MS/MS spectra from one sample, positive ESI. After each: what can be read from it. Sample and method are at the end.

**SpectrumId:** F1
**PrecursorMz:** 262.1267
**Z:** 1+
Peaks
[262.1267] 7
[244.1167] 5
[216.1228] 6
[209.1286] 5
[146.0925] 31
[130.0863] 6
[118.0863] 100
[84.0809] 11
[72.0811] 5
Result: The ion is C11H20NO6+. Class: Carboxylic acids and derivatives. Retention 0.3 min.
Possible structures for C11H21NO7 [M+H-H2O]+ (probability): CC(C)C(NCC(=O)C(O)C(O)C(O)CO)C(=O)O: 7%; Fructosyl valine, CC(C)C(NC1(CO)OC(CO)C(O)C1O)C(=O)O: 6%; N-(1-Deoxy-1-fructosyl)valine, CC(C)C(NCC1(O)OC(CO)C(O)C1O)C(=O)O: 5%; none of these: 82%
Annotated peaks: 262.1267 C11H20NO6+ (precursor); 216.1228 C10H18NO4+; 130.0863 C6H12NO2+; 118.0863 C5H12NO2+; 84.0809 C5H10N+; 72.0811 C4H10N+

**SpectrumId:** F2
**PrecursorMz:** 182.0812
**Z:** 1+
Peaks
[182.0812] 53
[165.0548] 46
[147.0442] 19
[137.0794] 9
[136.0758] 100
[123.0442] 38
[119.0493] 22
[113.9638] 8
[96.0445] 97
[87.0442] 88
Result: The ion is C9H12NO3+. Retention 0.3 min.
Annotated peaks: 182.0812 C9H12NO3+ (precursor); 165.0548 C9H9O3+; 147.0442 C9H7O2+; 136.0758 C8H10NO+; 123.0442 C7H7O2+; 119.0493 C8H7O+; 96.0445 C5H6NO+; 87.0442 C4H7O2+

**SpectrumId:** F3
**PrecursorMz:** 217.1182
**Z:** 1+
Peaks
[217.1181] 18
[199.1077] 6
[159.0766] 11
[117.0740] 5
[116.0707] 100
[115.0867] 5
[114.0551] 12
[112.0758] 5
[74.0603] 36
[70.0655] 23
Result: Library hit: H-thr-pro-oh; C9H16N2O4; [M+H]+; CC(O)C(N)C(=O)N1CCCC1C(=O)O. Isomers are not excluded. (Organic acids and derivatives / Carboxylic acids and derivatives). Retention 0.4 min.
Annotated peaks: 217.1181 C9H17N2O4+ (precursor); 199.1077 C9H15N2O3+; 159.0766 C6H11N2O3+; 116.0707 C5H10NO2+ (piece *N1CCCC1C(=O)O); 115.0867 C5H11N2O+; 114.0551 C5H8NO2+ (piece *N1CCCC1C(=O)O); 74.0603 C3H8NO+; 70.0655 C4H8N+ pyrrolinium (proline/pyrrolidine immonium)

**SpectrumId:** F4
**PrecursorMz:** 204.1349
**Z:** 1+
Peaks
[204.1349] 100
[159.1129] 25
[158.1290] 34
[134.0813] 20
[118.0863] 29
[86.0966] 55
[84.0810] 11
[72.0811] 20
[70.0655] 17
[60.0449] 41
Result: Likely formula C8H17N3O3 ([M+H]+, ion C8H18N3O3+). Retention 0.4 min.
Annotated peaks: 204.1349 C8H18N3O3+ (precursor); 159.1129 C7H15N2O2+; 158.1290 C7H16N3O+; 134.0813 C5H12NO3+; 118.0863 C5H12NO2+; 86.0966 C5H12N+; 84.0810 C5H10N+; 72.0811 C4H10N+; 70.0655 C4H8N+; 60.0449 C2H6NO+

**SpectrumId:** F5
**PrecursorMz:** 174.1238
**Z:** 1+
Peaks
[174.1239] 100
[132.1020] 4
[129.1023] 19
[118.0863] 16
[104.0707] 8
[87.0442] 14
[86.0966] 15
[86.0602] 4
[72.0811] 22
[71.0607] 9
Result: Likely formula C7H15N3O2 ([M+H]+, ion C7H16N3O2+). Class: Carboxylic acids and derivatives. Retention 0.4 min.
Possible structures for C7H15N3O2 [M+H]+ (probability): CN=C(N)NC(C(=O)O)C(C)C (in silico): 5%; CN=C(NC)NCCCC(=O)O (in silico): 4%; NIO, CC(=N)NCCCC(N)C(=O)O: 4%; none of these: 87%
Annotated peaks: 174.1239 C7H16N3O2+ (precursor); 132.1020 C6H14NO2+; 129.1023 C6H13N2O+; 118.0863 C5H12NO2+; 104.0707 C4H10NO2+; 87.0442 C4H7O2+; 86.0966 C5H12N+; 86.0602 C4H8NO+; 72.0811 C4H10N+; 71.0607 C3H7N2+

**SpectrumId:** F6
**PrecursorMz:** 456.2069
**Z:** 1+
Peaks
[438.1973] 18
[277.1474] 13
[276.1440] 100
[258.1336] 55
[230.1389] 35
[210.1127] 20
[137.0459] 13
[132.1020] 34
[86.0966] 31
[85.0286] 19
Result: Likely formula C18H33NO12 ([M+H]+, ion C18H34NO12+). Retention 0.4 min.
Possible structures for C18H33NO12 [M+H]+ (probability): CC(C)CC(NCC1(O)OC(CO)C(OC2OC(CO)C(O)C(O)C2O)C1O)C(=O)O: 10%; CC(C)CC(NCC1(O)OCC(O)C(OC2OC(CO)C(O)C(O)C2O)C1O)C(=O)O: 8%; none of these: 82%
Annotated peaks: 438.1973 C18H32NO11+; 276.1440 C12H22NO6+; 258.1336 C12H20NO5+; 230.1389 C11H20NO4+; 210.1127 C11H16NO3+; 132.1020 C6H14NO2+; 86.0966 C5H12N+; 85.0286 C4H5O2+

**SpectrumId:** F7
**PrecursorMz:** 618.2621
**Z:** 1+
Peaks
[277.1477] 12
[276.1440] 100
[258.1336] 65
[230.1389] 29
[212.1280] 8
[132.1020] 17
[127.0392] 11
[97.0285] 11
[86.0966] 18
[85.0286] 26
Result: The ion is C24H44NO17+. Retention 0.4 min.
Annotated peaks: 276.1440 C12H22NO6+; 258.1336 C12H20NO5+; 230.1389 C11H20NO4+; 212.1280 C11H18NO3+; 132.1020 C6H14NO2+; 127.0392 C6H7O3+; 97.0285 C5H5O2+; 86.0966 C5H12N+; 85.0286 C4H5O2+

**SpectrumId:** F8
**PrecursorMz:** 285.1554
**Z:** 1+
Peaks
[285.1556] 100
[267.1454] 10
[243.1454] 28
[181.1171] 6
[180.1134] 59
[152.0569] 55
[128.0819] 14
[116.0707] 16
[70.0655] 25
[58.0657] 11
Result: Likely formula C12H20N4O4 ([M+H]+, ion C12H21N4O4+). Class: Carboxylic acids and derivatives. Retention 0.4 min.
Annotated peaks: 285.1556 C12H21N4O4+ (precursor); 267.1454 C12H19N4O3+; 243.1454 C10H19N4O3+; 180.1134 C9H14N3O+; 128.0819 C5H10N3O+; 116.0707 C5H10NO2+; 70.0655 C4H8N+; 58.0657 C3H8N+

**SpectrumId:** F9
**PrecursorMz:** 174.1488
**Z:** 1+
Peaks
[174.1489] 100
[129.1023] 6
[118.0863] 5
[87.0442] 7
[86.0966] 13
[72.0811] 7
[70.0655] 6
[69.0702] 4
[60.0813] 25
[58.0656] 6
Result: The ion is C9H20NO2+. Retention 0.5 min.
Annotated peaks: 174.1489 C9H20NO2+ (precursor); 118.0863 C5H12NO2+; 87.0442 C4H7O2+; 86.0966 C5H12N+; 72.0811 C4H10N+; 70.0655 C4H8N+; 69.0702 C5H9+; 60.0813 C3H10N+; 58.0656 C3H8N+

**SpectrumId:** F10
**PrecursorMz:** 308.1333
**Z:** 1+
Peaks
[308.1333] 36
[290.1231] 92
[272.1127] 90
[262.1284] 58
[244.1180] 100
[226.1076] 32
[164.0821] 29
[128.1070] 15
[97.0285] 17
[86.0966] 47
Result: Likely formula C12H21NO8 ([M+H]+, ion C12H22NO8+). Class: Carboxylic acids and derivatives. Retention 0.5 min.
Possible structures for C12H21NO8 [M+H]+ (probability): CC(C)CC(NC(=O)C1OC(O)C(O)C(O)C1O)C(=O)O (in silico): 10%; none of these: 90%
Annotated peaks: 308.1333 C12H22NO8+ (precursor); 290.1231 C12H20NO7+; 272.1127 C12H18NO6+; 262.1284 C11H20NO6+; 244.1180 C11H18NO5+; 226.1076 C11H16NO4+; 128.1070 C7H14NO+; 97.0285 C5H5O2+; 86.0966 C5H12N+

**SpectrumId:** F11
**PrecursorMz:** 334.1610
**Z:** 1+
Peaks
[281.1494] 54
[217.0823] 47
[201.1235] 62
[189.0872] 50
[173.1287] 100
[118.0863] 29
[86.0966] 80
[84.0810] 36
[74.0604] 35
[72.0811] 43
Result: Likely formula C13H23N3O7 ([M+H]+, ion C13H24N3O7+). Retention 0.5 min.
Annotated peaks: 217.0823 C8H13N2O5+; 201.1235 C9H17N2O3+; 189.0872 C7H13N2O4+; 173.1287 C8H17N2O2+; 118.0863 C5H12NO2+; 86.0966 C5H12N+; 84.0810 C5H10N+; 74.0604 C3H8NO+; 72.0811 C4H10N+

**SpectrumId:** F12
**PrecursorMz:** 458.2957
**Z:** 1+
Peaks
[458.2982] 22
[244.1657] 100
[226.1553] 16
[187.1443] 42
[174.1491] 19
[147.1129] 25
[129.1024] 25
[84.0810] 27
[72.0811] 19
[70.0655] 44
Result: The ion is C21H40N5O6+. Class: Polypeptides. Retention 0.5 min.
Annotated peaks: 458.2982 C21H40N5O6+ (precursor); 244.1657 C11H22N3O3+; 226.1553 C11H20N3O2+; 187.1443 C9H19N2O2+; 174.1491 C9H20NO2+; 147.1129 C6H15N2O2+; 129.1024 C6H13N2O+; 84.0810 C5H10N+; 72.0811 C4H10N+; 70.0655 C4H8N+

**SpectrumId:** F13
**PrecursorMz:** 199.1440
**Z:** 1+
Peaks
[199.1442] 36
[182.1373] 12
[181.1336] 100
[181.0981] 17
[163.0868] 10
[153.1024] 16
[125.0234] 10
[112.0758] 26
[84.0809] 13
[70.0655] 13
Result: The ion is C10H19N2O2+. Retention 0.5 min.
Annotated peaks: 199.1442 C10H19N2O2+ (precursor); 181.1336 C10H17N2O+; 153.1024 C8H13N2O+; 112.0758 C6H10NO+; 84.0809 C5H10N+; 70.0655 C4H8N+

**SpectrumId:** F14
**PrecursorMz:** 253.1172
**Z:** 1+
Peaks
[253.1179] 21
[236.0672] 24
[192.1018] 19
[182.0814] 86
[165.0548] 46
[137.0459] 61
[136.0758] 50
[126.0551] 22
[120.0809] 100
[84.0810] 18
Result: Likely formula C12H16N2O4 ([M+H]+, ion C12H17N2O4+). Retention 0.5 min.
Possible structures for C12H16N2O4 [M+H]+ (probability): CC(N)C(=O)NC(Cc1ccc(O)cc1)C(=O)O: 47%; CNCC(=O)NC(Cc1ccc(O)cc1)C(=O)O: 14%; none of these: 39%
Annotated peaks: 253.1179 C12H17N2O4+ (precursor); 192.1018 C11H14NO2+; 182.0814 C9H12NO3+; 165.0548 C9H9O3+; 136.0758 C8H10NO+; 126.0551 C6H8NO2+; 120.0809 C8H10N+; 84.0810 C5H10N+

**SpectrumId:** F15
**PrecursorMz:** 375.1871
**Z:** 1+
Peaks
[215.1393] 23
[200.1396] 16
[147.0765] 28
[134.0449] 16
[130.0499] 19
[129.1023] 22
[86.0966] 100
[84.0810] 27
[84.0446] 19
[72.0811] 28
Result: Likely formula C15H26N4O7 ([M+H]+, ion C15H27N4O7+). Retention 0.5 min.
Annotated peaks: 215.1393 C10H19N2O3+; 200.1396 C9H18N3O2+; 147.0765 C5H11N2O3+; 134.0449 C4H8NO4+; 130.0499 C5H8NO3+; 129.1023 C6H13N2O+; 86.0966 C5H12N+; 84.0810 C5H10N+; 84.0446 C4H6NO+; 72.0811 C4H10N+

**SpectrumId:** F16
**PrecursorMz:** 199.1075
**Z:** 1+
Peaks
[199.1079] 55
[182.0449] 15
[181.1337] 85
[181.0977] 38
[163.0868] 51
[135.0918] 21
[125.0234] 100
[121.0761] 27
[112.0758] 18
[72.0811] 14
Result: Likely formula C9H14N2O3 ([M+H]+, ion C9H15N2O3+). Retention 0.5 min.
Possible structures for C9H14N2O3 [M+H]+ (probability): 2-Methyl-3-(2',3',4'-trihydroxybutyl)pyrazine, Cc1nccnc1CC(O)C(O)CO: 49%; 4-(6-methylpyrazin-2-yl)butane-1,2,3-triol, Cc1cncc(CC(O)C(O)CO)n1: 18%; none of these: 33%
Annotated peaks: 199.1079 C9H15N2O3+ (precursor); 181.0977 C9H13N2O2+; 163.0868 C9H11N2O+; 135.0918 C8H11N2+; 125.0234 C6H5O3+; 121.0761 C7H9N2+; 112.0758 C6H10NO+; 72.0811 C4H10N+

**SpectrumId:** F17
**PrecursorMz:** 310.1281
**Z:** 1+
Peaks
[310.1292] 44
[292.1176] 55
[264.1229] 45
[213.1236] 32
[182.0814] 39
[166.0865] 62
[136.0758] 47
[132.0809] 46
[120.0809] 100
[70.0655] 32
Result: The ion is C15H20NO6+. Class: Carboxylic acids and derivatives. Retention 0.5 min.
Annotated peaks: 310.1292 C15H20NO6+ (precursor); 292.1176 C15H18NO5+; 264.1229 C14H18NO4+; 182.0814 C9H12NO3+; 166.0865 C9H12NO2+; 136.0758 C8H10NO+; 132.0809 C9H10N+; 120.0809 C8H10N+; 70.0655 C4H8N+

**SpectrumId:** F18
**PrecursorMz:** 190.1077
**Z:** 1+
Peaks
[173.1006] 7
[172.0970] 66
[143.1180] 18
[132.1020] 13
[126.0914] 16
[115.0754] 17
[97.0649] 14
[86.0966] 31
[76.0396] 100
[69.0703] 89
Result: The ion is C8H16NO4+. Class: Carboxylic acids and derivatives. Retention 0.6 min.
Annotated peaks: 172.0970 C8H14NO3+; 132.1020 C6H14NO2+; 126.0914 C7H12NO+; 115.0754 C6H11O2+; 97.0649 C6H9O+; 86.0966 C5H12N+; 76.0396 C2H6NO2+; 69.0703 C5H9+

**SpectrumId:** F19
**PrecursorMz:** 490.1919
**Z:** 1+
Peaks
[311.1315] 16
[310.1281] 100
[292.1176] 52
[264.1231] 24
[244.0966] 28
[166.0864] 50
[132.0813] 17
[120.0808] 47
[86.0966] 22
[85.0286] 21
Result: The ion is C21H32NO12+. Class: Carboxylic acids and derivatives. Retention 0.6 min.
Annotated peaks: 310.1281 C15H20NO6+; 292.1176 C15H18NO5+; 264.1231 C14H18NO4+; 244.0966 C14H14NO3+; 166.0864 C9H12NO2+; 132.0813 C9H10N+; 120.0808 C8H10N+; 86.0966 C5H12N+; 85.0286 C4H5O2+

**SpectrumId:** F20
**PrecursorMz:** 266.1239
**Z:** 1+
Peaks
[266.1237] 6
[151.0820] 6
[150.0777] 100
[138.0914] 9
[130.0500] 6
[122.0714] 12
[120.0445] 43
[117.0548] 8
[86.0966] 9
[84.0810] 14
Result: Likely formula C11H15N5O3 ([M+H]+, ion C11H16N5O3+). Class: Purine nucleosides. Retention 0.6 min.
Annotated peaks: 266.1237 C11H16N5O3+ (precursor); 150.0777 C6H8N5+; 138.0914 C8H12NO+; 130.0500 C5H8NO3+; 122.0714 C6H8N3+; 120.0445 C7H6NO+; 117.0548 C5H9O3+; 86.0966 C5H12N+; 84.0810 C5H10N+

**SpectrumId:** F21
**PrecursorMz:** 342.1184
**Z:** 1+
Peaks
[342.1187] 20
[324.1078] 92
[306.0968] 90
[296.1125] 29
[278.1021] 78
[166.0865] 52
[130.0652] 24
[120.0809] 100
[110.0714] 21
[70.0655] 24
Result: Likely formula C15H19NO8 ([M+H]+, ion C15H20NO8+). Class: Carboxylic acids and derivatives. Retention 0.6 min.
Possible structures for C15H19NO8 [M+H]+ (probability): O=C(O)C(Cc1ccccc1)NC(=O)C1OC(O)C(O)C(O)C1O (in silico): 15%; O=C(O)C(Cc1ccccc1)NCC(=O)C(O)C(O)C(O)C(=O)O: 5%; none of these: 80%
Annotated peaks: 342.1187 C15H20NO8+ (precursor); 324.1078 C15H18NO7+; 306.0968 C15H16NO6+; 296.1125 C14H18NO6+; 278.1021 C14H16NO5+; 166.0865 C9H12NO2+; 130.0652 C9H8N+; 120.0809 C8H10N+; 70.0655 C4H8N+

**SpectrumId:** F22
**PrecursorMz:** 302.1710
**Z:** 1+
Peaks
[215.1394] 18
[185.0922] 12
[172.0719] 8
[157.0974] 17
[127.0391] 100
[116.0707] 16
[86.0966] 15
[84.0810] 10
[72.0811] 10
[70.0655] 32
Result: Likely formula C13H23N3O5 ([M+H]+, ion C13H24N3O5+). Retention 0.6 min.
Possible structures for C13H23N3O5 [M+H]+ (probability): Ser-Pro-Val, CC(C)C(NC(=O)C1CCCN1C(=O)C(N)CO)C(=O)O: 45%; none of these: 55%
Annotated peaks: 215.1394 C10H19N2O3+; 185.0922 C8H13N2O3+; 172.0719 C6H10N3O3+; 157.0974 C7H13N2O2+; 127.0391 C6H7O3+; 116.0707 C5H10NO2+; 86.0966 C5H12N+; 84.0810 C5H10N+; 72.0811 C4H10N+; 70.0655 C4H8N+

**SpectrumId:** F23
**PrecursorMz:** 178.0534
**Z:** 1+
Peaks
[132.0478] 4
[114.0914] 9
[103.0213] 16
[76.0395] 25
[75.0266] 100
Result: Likely formula C6H11NO3S ([M+H]+, ion C6H12NO3S+). Class: Carboxylic acids and derivatives. Retention 0.6 min.
Possible structures for C6H11NO3S [M+H]+ (probability): 2-(3-methylsulfanylpropanoylamino)acetic acid, CSCCC(=O)NCC(=O)O (in silico): 20%; none of these: 80%
Annotated peaks: 132.0478 C5H10NOS+; 114.0914 C6H12NO+; 103.0213 C4H7OS+; 76.0395 C2H6NO2+; 75.0266 C3H7S+

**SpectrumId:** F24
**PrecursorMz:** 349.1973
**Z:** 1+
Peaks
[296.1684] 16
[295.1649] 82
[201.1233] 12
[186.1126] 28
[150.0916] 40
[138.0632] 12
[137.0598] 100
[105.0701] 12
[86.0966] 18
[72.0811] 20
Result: Likely formula C15H28N2O7 ([M+H]+, ion C15H29N2O7+). Class: Carboxylic acids and derivatives. Retention 0.6 min.
Annotated peaks: 295.1649 C15H23N2O4+; 201.1233 C9H17N2O3+; 186.1126 C9H16NO3+; 150.0916 C9H12NO+; 137.0598 C8H9O2+; 105.0701 C8H9+; 86.0966 C5H12N+; 72.0811 C4H10N+

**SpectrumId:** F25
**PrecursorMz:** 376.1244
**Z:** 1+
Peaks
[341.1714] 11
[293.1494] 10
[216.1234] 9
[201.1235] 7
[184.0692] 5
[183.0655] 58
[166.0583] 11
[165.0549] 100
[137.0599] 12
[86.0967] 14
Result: Likely formula C15H18O10 ([M+NH4]+, ion C15H22NO10+). Class: Organooxygen compounds. Retention 0.6 min.
Annotated peaks: 216.1234 C10H18NO4+; 183.0655 C9H11O4+; 165.0549 C9H9O3+; 137.0599 C8H9O2+

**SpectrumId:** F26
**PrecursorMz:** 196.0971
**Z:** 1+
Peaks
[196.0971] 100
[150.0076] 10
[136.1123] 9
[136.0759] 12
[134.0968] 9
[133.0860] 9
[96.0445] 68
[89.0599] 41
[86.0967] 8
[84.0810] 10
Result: The ion is C10H14NO3+. Retention 0.6 min.
Annotated peaks: 196.0971 C10H14NO3+ (precursor); 136.0759 C8H10NO+; 134.0968 C9H12N+; 96.0445 C5H6NO+; 89.0599 C4H9O2+; 84.0810 C5H10N+

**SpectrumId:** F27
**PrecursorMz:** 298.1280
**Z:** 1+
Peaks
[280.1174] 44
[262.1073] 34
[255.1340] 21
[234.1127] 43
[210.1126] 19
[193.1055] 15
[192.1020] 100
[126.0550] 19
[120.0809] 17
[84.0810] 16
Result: Likely formula C14H19NO6 ([M+H]+, ion C14H20NO6+). Class: Carboxylic acids and derivatives. Retention 0.7 min.
Possible structures for C14H19NO6 [M+H]+ (probability): O=C(O)C(Cc1ccccc1)NCC(=O)C(O)C(O)CO: 22%; O=C(O)C(Cc1ccccc1)NCC1(O)OCC(O)C1O: 18%; O=CC(NC(Cc1ccccc1)C(=O)O)C(O)C(O)CO (in silico): 3%; none of these: 57%
Annotated peaks: 280.1174 C14H18NO5+; 262.1073 C14H16NO4+; 234.1127 C13H16NO3+; 210.1126 C11H16NO3+; 192.1020 C11H14NO2+; 126.0550 C6H8NO2+; 120.0809 C8H10N+; 84.0810 C5H10N+

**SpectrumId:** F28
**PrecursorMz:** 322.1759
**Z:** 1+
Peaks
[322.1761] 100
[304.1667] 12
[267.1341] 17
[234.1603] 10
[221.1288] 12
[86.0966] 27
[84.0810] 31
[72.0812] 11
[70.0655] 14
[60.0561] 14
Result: Likely formula C16H23N3O4 ([M+H]+, ion C16H24N3O4+). Retention 0.7 min.
Annotated peaks: 322.1761 C16H24N3O4+ (precursor); 304.1667 C16H22N3O3+; 267.1341 C13H19N2O4+; 234.1603 C13H20N3O+; 221.1288 C12H17N2O2+; 86.0966 C5H12N+; 84.0810 C5H10N+; 72.0812 C4H10N+; 70.0655 C4H8N+

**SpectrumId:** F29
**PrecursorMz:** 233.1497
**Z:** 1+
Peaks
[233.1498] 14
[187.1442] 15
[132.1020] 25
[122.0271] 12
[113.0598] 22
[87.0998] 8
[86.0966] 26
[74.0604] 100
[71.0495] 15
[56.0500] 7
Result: The ion is C10H21N2O4+. Class: Carboxylic acids and derivatives. Retention 0.7 min.
Annotated peaks: 233.1498 C10H21N2O4+ (precursor); 187.1442 C9H19N2O2+; 132.1020 C6H14NO2+; 113.0598 C6H9O2+; 86.0966 C5H12N+; 74.0604 C3H8NO+; 71.0495 C4H7O+; 56.0500 C3H6N+

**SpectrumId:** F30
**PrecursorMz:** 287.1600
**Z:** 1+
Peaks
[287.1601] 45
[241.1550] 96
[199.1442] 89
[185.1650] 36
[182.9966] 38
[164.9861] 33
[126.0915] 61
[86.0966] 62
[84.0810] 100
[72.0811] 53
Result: The ion is C13H23N2O5+. Class: Carboxylic acids and derivatives. Retention 0.8 min.
Annotated peaks: 287.1601 C13H23N2O5+ (precursor); 241.1550 C12H21N2O3+; 199.1442 C10H19N2O2+; 185.1650 C10H21N2O+; 126.0915 C7H12NO+; 86.0966 C5H12N+; 84.0810 C5H10N+; 72.0811 C4H10N+

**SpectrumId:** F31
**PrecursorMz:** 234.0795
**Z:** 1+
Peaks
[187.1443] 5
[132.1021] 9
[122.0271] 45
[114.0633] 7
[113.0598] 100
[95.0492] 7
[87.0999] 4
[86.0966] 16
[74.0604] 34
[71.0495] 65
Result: Likely formula C9H15NO4S ([M+H]+, ion C9H16NO4S+). Class: Carboxylic acids and derivatives. Retention 0.8 min.
Possible structures for C9H15NO4S [M+H]+ (probability): CC=CC(CC(=O)O)SCC(N)C(=O)O (in silico): 7%; NC(CSCC=CCCC(=O)O)C(=O)O (in silico): 5%; none of these: 88%
Annotated peaks: 132.1021 C6H14NO2+; 122.0271 C3H8NO2S+; 113.0598 C6H9O2+; 95.0492 C6H7O+; 86.0966 C5H12N+; 74.0604 C3H8NO+; 71.0495 C4H7O+

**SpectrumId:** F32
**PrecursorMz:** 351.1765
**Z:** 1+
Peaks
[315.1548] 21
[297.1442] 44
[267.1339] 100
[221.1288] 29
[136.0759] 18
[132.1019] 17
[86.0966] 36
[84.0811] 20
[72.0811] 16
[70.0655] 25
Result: Likely formula C14H26N2O8 ([M+H]+, ion C14H27N2O8+). Class: Carboxylic acids and derivatives. Retention 0.8 min.
Possible structures for C14H26N2O8 [M+H]+ (probability): CC(C)CC(NC(=O)CNCC(=O)C(O)C(O)C(O)CO)C(=O)O (in silico): 10%; CCC(C)C(NC(=O)CNCC(=O)C(O)C(O)C(O)CO)C(=O)O (in silico): 3%; none of these: 87%
Annotated peaks: 315.1548 C14H23N2O6+; 297.1442 C14H21N2O5+; 267.1339 C13H19N2O4+; 221.1288 C12H17N2O2+; 136.0759 C8H10NO+; 132.1019 C6H14NO2+; 86.0966 C5H12N+; 84.0811 C5H10N+; 72.0811 C4H10N+; 70.0655 C4H8N+

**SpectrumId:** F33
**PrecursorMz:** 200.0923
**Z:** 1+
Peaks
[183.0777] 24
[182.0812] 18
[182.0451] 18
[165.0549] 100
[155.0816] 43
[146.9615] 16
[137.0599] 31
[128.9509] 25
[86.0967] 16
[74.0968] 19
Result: The ion is C9H14NO4+. Retention 0.8 min.
Possible structures for C9H10O4 [M+NH4]+ (probability): 3,5-Dihydroxyphenylpropionoic acid, O=C(O)CCc1cc(O)cc(O)c1: 27%; O=C(O)CCc1ccc(O)cc1O: 3%; none of these: 70%
Annotated peaks: 182.0812 C9H12NO3+; 165.0549 C9H9O3+; 137.0599 C8H9O2+

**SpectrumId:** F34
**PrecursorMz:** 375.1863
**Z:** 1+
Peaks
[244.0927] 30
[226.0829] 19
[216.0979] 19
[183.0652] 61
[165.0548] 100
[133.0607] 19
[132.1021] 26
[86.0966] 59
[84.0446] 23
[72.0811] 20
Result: Likely formula C15H26N4O7 ([M+H]+, ion C15H27N4O7+). Retention 0.9 min.
Annotated peaks: 244.0927 C9H14N3O5+; 226.0829 C9H12N3O4+; 216.0979 C8H14N3O4+; 183.0652 C9H11O4+; 165.0548 C9H9O3+; 133.0607 C4H9N2O3+; 132.1021 C6H14NO2+; 86.0966 C5H12N+; 84.0446 C4H6NO+; 72.0811 C4H10N+

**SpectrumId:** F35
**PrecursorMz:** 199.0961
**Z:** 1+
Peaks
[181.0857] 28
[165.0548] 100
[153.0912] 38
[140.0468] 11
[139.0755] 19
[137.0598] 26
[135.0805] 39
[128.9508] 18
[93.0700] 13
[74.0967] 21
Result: The ion is C10H15O4+. Retention 0.9 min.
Annotated peaks: 181.0857 C10H13O3+; 165.0548 C9H9O3+; 153.0912 C9H13O2+; 140.0468 C7H8O3+•; 139.0755 C8H11O2+; 137.0598 C8H9O2+; 135.0805 C9H11O+; 93.0700 C7H9+

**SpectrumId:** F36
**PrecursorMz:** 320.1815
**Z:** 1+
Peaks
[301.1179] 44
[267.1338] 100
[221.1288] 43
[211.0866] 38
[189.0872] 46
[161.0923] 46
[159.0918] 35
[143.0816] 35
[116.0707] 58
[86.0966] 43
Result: Likely formula C13H25N3O6 ([M+H]+, ion C13H26N3O6+). Class: Carboxylic acids and derivatives. Retention 0.9 min.
Possible structures for C13H25N3O6 [M+H]+ (probability): Ser-Thr-Ile, CCC(C)C(NC(=O)C(NC(=O)C(N)CO)C(C)O)C(=O)O: 7%; Ser-Thr-Leu, CC(C)CC(NC(=O)C(NC(=O)C(N)CO)C(C)O)C(=O)O: 6%; none of these: 87%
Annotated peaks: 267.1338 C13H19N2O4+; 221.1288 C12H17N2O2+; 189.0872 C7H13N2O4+; 161.0923 C6H13N2O3+; 159.0918 C10H11N2+; 143.0816 C6H11N2O2+; 116.0707 C5H10NO2+; 86.0966 C5H12N+

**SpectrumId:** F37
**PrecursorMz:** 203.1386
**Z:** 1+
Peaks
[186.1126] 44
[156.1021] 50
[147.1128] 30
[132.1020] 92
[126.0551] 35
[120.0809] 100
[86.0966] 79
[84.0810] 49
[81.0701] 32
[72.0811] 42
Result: The ion is C9H19N2O3+. Retention 0.9 min.
Annotated peaks: 186.1126 C9H16NO3+; 156.1021 C8H14NO2+; 147.1128 C6H15N2O2+; 132.1020 C6H14NO2+; 126.0551 C6H8NO2+; 120.0809 C8H10N+; 86.0966 C5H12N+; 84.0810 C5H10N+; 81.0701 C6H9+; 72.0811 C4H10N+

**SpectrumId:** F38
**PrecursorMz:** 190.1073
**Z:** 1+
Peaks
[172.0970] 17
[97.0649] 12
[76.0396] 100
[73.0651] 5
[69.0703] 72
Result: The ion is C8H16NO4+. Class: Carboxylic acids and derivatives. Retention 1.0 min.
Annotated peaks: 172.0970 C8H14NO3+; 97.0649 C6H9O+; 76.0396 C2H6NO2+; 73.0651 C4H9O+; 69.0703 C5H9+

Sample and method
Source: Mus musculus
Mass spectrometer: QExactive
Preparation in this study: Fecal pellets dried, homogenized, extracted with 50% methanol, resuspended in 50:50 methanol/water. UHPLC Kinetex C18 with water/acetonitrile 0.1% formic acid gradient, Q Exactive, positive mode, data-dependent MS2.
Material: feces
Strain: DBA/2J
Time: 1 week
Title: Mouse Paroxetine administration
MassIVE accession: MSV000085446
